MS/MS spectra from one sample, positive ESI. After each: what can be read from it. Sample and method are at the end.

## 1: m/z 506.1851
75.0787 5
85.0291 11 C4H5O2+
86.0970 23 C5H12N+
97.0289 18 C5H5O2+
113.0009 5
127.0401 7 C6H7O3+
130.0870 8 C6H12NO2+
132.1022 14 C6H14NO2+
134.0456 5 C4H8NO4+
136.0760 7 C8H10NO+
145.0497 6 C6H9O4+
146.1301 5
147.0773 6
148.0609 8 C5H10NO4+
165.0551 10 C9H9O3+
182.0807 29
188.2105 6
194.0814 28 C10H12NO3+
212.0924 10 C10H14NO4+
220.8929 7
230.1035 15 C10H16NO5+
237.0871 7
260.0924 11 C14H14NO4+
262.1096 6
265.0839 7
270.0974 6 C12H16NO6+
280.1200 22 C14H18NO5+
308.1138 77 C15H18NO6+
326.1245 100 C15H20NO7+
374.1484 9
440.1724 7
445.3859 5
488.1826 9
Annotation: Ion C21H32NO13+, likely [M+H]+ of C21H31NO13; structure open. Elutes at 236 s.

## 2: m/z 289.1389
163.0877 1 C9H11N2O+
175.0870 6 C10H11N2O+
181.0974 2 C9H13N2O2+
189.1029 3 C11H13N2O+
191.0818 1 C10H11N2O2+
193.0975 4 C10H13N2O2+
205.0978 2 C11H13N2O2+
207.1134 1
211.1082 4 C10H15N2O3+
217.0978 14 C12H13N2O2+
223.1085 2 C11H15N2O3+
235.1084 12 C12H15N2O3+
241.1195 1 C11H17N2O4+
253.1186 12 C12H17N2O4+
271.1295 30 C12H19N2O5+
289.1401 100 precursor
Annotation: Ion C12H21N2O6+, likely [M+H]+ of C12H20N2O6; structure open. Class: Diazines. Elutes at 237 s.
Ranked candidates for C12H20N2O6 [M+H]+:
- 0.13 4-[6-(2,3,4-trihydroxybutyl)pyrazin-2-yl]butane-1,2,3-triol, OCC(O)C(O)Cc1cncc(CC(O)C(O)CO)n1
- 0.09 1-[5-(3,4-dihydroxybutyl)pyrazin-2-yl]butane-1,2,3,4-tetrol, OCC(O)CCc1cnc(C(O)C(O)C(O)CO)cn1
- 0.06 4-[5-(2,3,4-trihydroxybutyl)pyrazin-2-yl]butane-1,2,3-triol, OCC(O)C(O)Cc1cnc(CC(O)C(O)CO)cn1 (in silico)
- 0.03 1-[5-(4,4-dihydroxybutyl)pyrazin-2-yl]butane-1,2,3,4-tetrol, OCC(O)C(O)C(O)c1cnc(CCCC(O)O)cn1
- 0.69 something else

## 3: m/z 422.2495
57.0342 3
73.0292 5 C3H5O2+
81.0342 7 C5H5O+
82.0660 9 C5H8N+
84.0815 28 C5H10N+
85.0290 3
86.0972 6 C5H12N+
95.0500 9 C6H7O+
97.0288 5 C5H5O2+
110.0603 4 C6H8NO+
111.0444 6 C6H7O2+
115.0395 3
126.0554 4
128.0710 6 C6H10NO2+
129.1030 3
132.1028 6 C6H14NO2+
179.1179 6 C10H15N2O+
195.1496 11 C11H19N2O+
225.1232 10
241.1555 89 C12H21N2O3+
243.1711 15 C12H23N2O3+
255.1338 4
260.1984 10 C12H26N3O3+
290.1361 8 C11H20N3O6+
321.1804 6
338.1410 4
338.2083 100 C17H28N3O4+
368.2190 18 C18H30N3O5+
386.2297 12 C18H32N3O6+
387.2159 3
404.1583 9
404.2406 6 C18H34N3O7+
422.2505 5 precursor
Annotation: Ion C18H36N3O8+, likely [M+H]+ of C18H35N3O8; structure open. Class: Carboxylic acids and derivatives. Elutes at 237 s.

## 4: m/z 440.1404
86.0972 5 C5H12N+
132.1024 9 C6H14NO2+
152.0571 14 C5H6N5O+
296.0999 100 C12H11F3N6+•
309.0664 3
314.0891 4
332.1000 21 C15H11F3N6+•
337.0618 6 C11H7F2N8O3+
350.1087 4
355.0707 6
362.1129 5 C13H13FN9O3+
422.1282 9
440.1404 12 precursor
Annotation: Formula C16H16F3N9O3 ([M+H]+), rings plus double bonds: 12. No structure assigned. Elutes at 238 s.

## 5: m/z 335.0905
70.0660 5 C4H8N+
84.0451 13 C4H6NO+
85.0290 4
86.0972 56 C5H12N+
96.0454 3
97.0289 4
110.0718 3
114.0551 3
117.0553 3
122.0604 4
130.0502 6 C5H8NO3+
132.1024 86 C6H14NO2+
140.0711 10 C7H10NO2+
142.0501 4
148.0603 3
158.0815 22 C7H12NO3+
159.1132 7 C7H15N2O2+
160.0974 6 C7H14NO3+
160.1172 5
186.0770 7 C8H12NO4+
197.0929 7 C9H13N2O3+
204.0872 18 C8H14NO5+
220.0367 10 C11H8O5+•
225.0878 19 C10H13N2O4+
253.0822 100 C11H13N2O5+
254.0842 4
271.0934 33 C11H15N2O6+
289.0867 4
291.1559 3
335.0895 4 precursor
Annotation: Best formula C12H18N2O7S as [M+H]+; not identified further. Elutes at 238 s.

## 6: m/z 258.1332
84.0450 100 C4H6NO+
86.0971 4 C5H12N+
97.0290 6 C5H5O2+
102.0555 7 C4H8NO2+
130.0501 43 C5H8NO3+
143.0580 6
148.0607 31 C5H10NO4+
164.1074 3
167.0819 5
195.0768 9
210.1130 4 C11H16NO3+
212.1286 20 C11H18NO3+
213.0875 4
241.0824 16
258.1337 20 precursor
Annotation: Ion formula C12H20NO5+; adduct and structure open. Class: Carboxylic acids and derivatives. Elutes at 239 s.

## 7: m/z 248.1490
72.0816 4
86.0607 12 C4H8NO+
86.0972 38 C5H12N+
87.1004 10
97.0291 3
98.0607 9 C5H8NO+
98.0970 10 C6H12N+
127.0394 4
182.0816 14 C9H12NO3+
184.0608 6
194.0816 31
212.0923 18
230.1028 10
230.1395 100 C11H20NO4+
231.1429 4
248.1512 5 precursor
Annotation: Ion formula C11H22NO5+; adduct and structure open. Another ion of the same compound would help confirm this. Elutes at 239 s.

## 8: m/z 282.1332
121.0653 100 C8H9O+
144.0659 5 C6H10NO3+
150.0917 15 C9H12NO+
162.0766 14 C6H12NO4+
210.0292 3
264.1237 8 C14H18NO4+
282.1344 91 precursor
Annotation: Ion formula C14H20NO5+; adduct and structure open. Elutes at 239 s.

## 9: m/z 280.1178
69.0342 2 C4H5O+
70.0658 2 C4H8N+
84.0449 3 C4H6NO+
85.0291 3 C4H5O2+
86.0971 2 C5H12N+
97.0295 3 C5H5O2+
107.0499 9 C7H7O+
119.0494 1 C8H7O+
121.0653 10 C8H9O+
127.0394 2 C6H7O3+
132.1028 1 C6H14NO2+
133.9664 1
135.0680 3
136.0623 3
136.0760 16 C8H10NO+
138.0553 2 C7H8NO2+
145.0657 1 C10H9O+
146.0608 2 C9H8NO+
148.0761 30 C9H10NO+
149.0797 1
150.0918 3 C9H12NO+
151.9774 1
152.0325 3
156.0649 3
160.0761 12 C10H10NO+
172.0761 2 C11H10NO+
178.0865 7 C10H12NO2+
190.0293 2
190.0875 3 C11H12NO2+
202.0873 3 C12H12NO2+
214.0862 2 C13H12NO2+
216.1238 1
220.0970 3 C12H14NO3+
244.1202 1
262.0931 7
280.1199 100 precursor
Annotation: Ion formula C14H18NO5+; adduct and structure open. Elutes at 239 s.

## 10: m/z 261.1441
70.0659 3
72.0815 4 C4H10N+
84.0452 62 C4H6NO+
84.0814 4
85.0484 16
86.0492 11
86.0975 8 C5H12N+
97.0291 5 C5H5O2+
98.0972 10 C6H12N+
98.9847 4
102.0557 4
116.0712 3
130.0503 19 C5H8NO3+
131.0538 8
132.0551 13
144.1024 100 C7H14NO2+
147.0773 3
148.0612 6 C5H10NO4+
149.0641 4
150.0652 12
197.0818 3
215.1393 11 C10H19N2O3+
216.0871 4 C9H14NO5+
216.1236 15 C10H18NO4+
243.0859 11
244.1187 6 C11H18NO5+
261.1468 7 precursor
Annotation: Ion C11H21N2O5+, likely [M+H]+ of C11H20N2O5; structure open. Class: Carboxylic acids and derivatives. Elutes at 240 s.

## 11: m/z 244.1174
70.0659 24 C4H8N+
84.0452 25 C4H6NO+
84.0814 8 C5H10N+
86.0972 6 C5H12N+
87.0447 6 C4H7O2+
97.0291 63 C5H5O2+
114.0554 9 C5H8NO2+
116.0712 44 C5H10NO2+
128.0713 11 C6H10NO2+
128.1071 7 C7H14NO+
130.0504 100 C5H8NO3+
142.0506 14 C6H8NO3+
152.0711 7 C8H10NO2+
157.0615 10
158.0932 49
162.0551 8 C9H8NO2+
166.0862 11 C9H12NO2+
170.0813 7 C8H12NO3+
173.0923 13
180.0660 44 C9H10NO3+
184.0614 6 C8H10NO4+
197.0924 8
198.0355 6
198.0755 10
198.1127 14 C10H16NO3+
200.0553 7 C8H10NO5+
208.0606 13
208.0967 13 C11H14NO3+
209.0927 7
216.0864 10
221.0705 6
226.0715 54
226.1062 14
227.0664 10
227.1033 7
228.1215 15
Annotation: Ion C11H18NO5+, likely [M+H]+ of C11H17NO5; structure open. Elutes at 240 s.

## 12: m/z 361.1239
70.0659 13 C4H8N+
72.0816 15 C4H10N+
84.0453 10 C4H6NO+
85.0290 7 C4H5O2+
86.0969 6 C5H12N+
97.0291 61 C5H5O2+
109.0291 12 C6H5O2+
126.0555 8 C6H8NO2+
130.0869 11 C6H12NO2+
148.0606 7 C5H10NO4+
159.0770 7 C6H11N2O3+
168.0662 16 C8H10NO3+
181.0617 9 C8H9N2O3+
186.0769 9 C8H12NO4+
187.0712 13 C7H11N2O4+
199.0718 100 C8H11N2O4+
205.0822 6 C7H13N2O5+
217.0829 28 C8H13N2O5+
223.0725 23 C10H11N2O4+
227.0669 23 C9H11N2O5+
237.0879 8 C11H13N2O4+
253.0820 7 C11H13N2O5+
261.0878 7 C13H13N2O4+
265.0824 41 C12H13N2O5+
279.0980 9 C13H15N2O5+
283.0950 12
289.0827 11 C14H13N2O5+
295.0931 9 C13H15N2O6+
297.1111 8
298.1411 8
307.0941 23 C14H15N2O6+
315.1184 7
316.1502 9
325.1036 8 C14H17N2O7+
343.1143 17 C14H19N2O8+
343.1548 8
Annotation: Ion C14H21N2O9+, likely [M+H]+ of C14H20N2O9; structure open. Elutes at 241 s.

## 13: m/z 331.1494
70.0659 6 C4H8N+
72.0815 3
81.0342 3
84.0450 3
84.0814 3
85.0291 9 C4H5O2+
86.0606 6 C4H8NO+
88.0764 48 C4H10NO+
97.0290 11 C5H5O2+
125.0602 10 C7H9O2+
127.0392 4 C6H7O3+
130.0503 35 C5H8NO3+
134.0605 23 C8H8NO+
142.0504 5 C6H8NO3+
152.0710 42 C8H10NO2+
166.0867 4 C9H12NO2+
170.0816 85 C8H12NO3+
180.0660 29 C9H10NO3+
198.0760 3
208.0610 5
226.0717 100 C10H12NO5+
227.0751 4
252.0862 4
285.0161 3
295.1289 13
313.1404 8 C14H21N2O6+
314.1256 4
331.1540 32 precursor
Annotation: Ion formula C14H23N2O7+; adduct and structure open. Elutes at 242 s.

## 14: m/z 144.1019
56.0503 5 C3H6N+
69.0707 57 C5H9+
70.0658 4 C4H8N+
71.0499 3
76.0401 35 C2H6NO2+
88.0401 7 C3H6NO2+
98.0607 7 C5H8NO+
98.0971 100 C6H12N+
99.0446 14 C5H7O2+
127.0395 5
144.1023 60 precursor
Annotation: Ion formula C7H14NO2+; adduct and structure open. Class: Carboxylic acids and derivatives. Elutes at 242 s.

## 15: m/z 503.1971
70.0659 100 C4H8N+
84.0450 4 C4H6NO+
86.0969 8 C5H12N+
102.0553 8 C4H8NO2+
110.0716 3
130.0499 6 C5H8NO3+
132.1020 12 C6H14NO2+
133.1052 4
148.0607 23 C5H10NO4+
156.0774 3
199.1082 68 C9H15N2O3+
213.0868 3
227.0777 3
227.1034 62 C10H15N2O4+
231.0997 4
241.0819 26 C10H13N2O5+
259.0928 33 C10H15N2O6+
356.1457 11 C15H22N3O7+
388.1322 4
503.1936 12
Annotation: Ion formula C20H31N4O11+; adduct and structure open. Elutes at 242 s.

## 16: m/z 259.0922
84.0451 100 C4H6NO+
102.0556 7 C4H8NO2+
130.0503 41 C5H8NO3+
148.0608 28 C5H10NO4+
167.0821 5 C8H11N2O2+
195.0770 8 C9H11N2O3+
213.0877 3
241.0826 13 C10H13N2O5+
Annotation: Ion formula C10H15N2O6+; adduct and structure open. Class: Carboxylic acids and derivatives. Elutes at 242 s.

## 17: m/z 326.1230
69.0343 8 C4H5O+
85.0291 7 C4H5O2+
97.0291 18 C5H5O2+
99.0448 4
107.0497 11 C7H7O+
119.0497 5 C8H7O+
123.0445 10 C7H7O2+
127.0394 19 C6H7O3+
136.0761 42 C8H10NO+
138.0554 3
143.0583 9
144.0660 18 C6H10NO3+
145.0500 3
147.0445 11 C9H7O2+
148.0760 36 C9H10NO+
156.0660 4
160.0763 5 C10H10NO+
161.0688 11
162.0766 6 C6H12NO4+
165.0551 66 C9H9O3+
178.0867 4 C10H12NO2+
182.0817 39 C9H12NO3+
184.0605 5 C8H10NO4+
194.0816 23 C10H12NO3+
202.0705 6
214.0870 8 C13H12NO2+
260.0921 11 C14H14NO4+
262.1078 18 C14H16NO4+
280.1188 100 C14H18NO5+
281.1227 5
298.1297 5 C14H20NO6+
308.1137 98 C15H18NO6+
309.1169 5
326.1242 38 precursor
Annotation: Ion formula C15H20NO7+; adduct and structure open. Elutes at 242 s.

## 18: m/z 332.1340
85.0291 9 C4H5O2+
86.0971 15 C5H12N+
97.0290 4 C5H5O2+
127.0398 3
132.1023 23 C6H14NO2+
134.0605 28 C8H8NO+
152.0710 50 C8H10NO2+
156.0659 4 C7H10NO3+
170.0816 100 C8H12NO3+
171.0854 4
227.0751 5
267.1345 4
314.1227 5
332.1317 7 precursor
Annotation: Ion C14H22NO8+, likely [M+H]+ of C14H21NO8; structure open. Elutes at 242 s.

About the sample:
Source given for the study: cereal vinegar sediment (food)
MS platform: Q Exactive HF-X
Preparation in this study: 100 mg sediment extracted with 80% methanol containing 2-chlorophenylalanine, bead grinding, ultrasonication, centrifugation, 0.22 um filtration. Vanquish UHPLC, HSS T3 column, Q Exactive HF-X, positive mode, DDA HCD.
Material: cereal vinegar sediment
Extract: 80% methanol
Method: positive mode, HSS T3, Q Exactive HF-X
Dataset: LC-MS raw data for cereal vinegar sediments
Keywords: cereal vinegar sediment, LC-MS
